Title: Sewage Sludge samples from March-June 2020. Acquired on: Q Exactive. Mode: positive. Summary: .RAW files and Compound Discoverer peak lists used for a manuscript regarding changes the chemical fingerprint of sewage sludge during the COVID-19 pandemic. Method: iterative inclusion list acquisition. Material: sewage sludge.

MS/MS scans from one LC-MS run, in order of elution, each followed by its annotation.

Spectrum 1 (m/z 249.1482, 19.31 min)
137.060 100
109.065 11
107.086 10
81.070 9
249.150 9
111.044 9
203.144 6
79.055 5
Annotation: Ion formula C15H21O3+; adduct and structure open. Estimated probability 1.00.
Peak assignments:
79.055 C6H7+
81.070 C6H9+
107.086 C8H11+
109.065 C7H9O+
111.044 C6H7O2+
137.060 C8H9O2+
203.144 C14H19O+
249.150 precursor

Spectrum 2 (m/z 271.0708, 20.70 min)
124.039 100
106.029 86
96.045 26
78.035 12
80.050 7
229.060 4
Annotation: Ion C14H11N2O4+; neutral C14H10N2O4, RDBE 11; structure open.
Peak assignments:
78.035 C5H4N+
80.050 C5H6N+
96.045 C5H6NO+
106.029 C6H4NO+
124.039 C6H6NO2+
229.060 C12H9N2O3+

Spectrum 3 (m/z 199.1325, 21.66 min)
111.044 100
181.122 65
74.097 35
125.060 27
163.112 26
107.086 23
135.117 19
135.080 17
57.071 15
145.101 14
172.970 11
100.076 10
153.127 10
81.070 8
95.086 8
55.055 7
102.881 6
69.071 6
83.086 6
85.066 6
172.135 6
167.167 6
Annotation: Likely formula C11H18O3 ([M+H]+, ion C11H19O3+). Estimated probability 0.96.
Peak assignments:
55.055 C4H7+
57.071 C4H9+
69.071 C5H9+
81.070 C6H9+
83.086 C6H11+
85.066 C5H9O+
95.086 C7H11+
107.086 C8H11+
111.044 C6H7O2+
125.060 C7H9O2+
135.080 C9H11O+
135.117 C10H15+
145.101 C11H13+
153.127 C10H17O+
163.112 C11H15O+
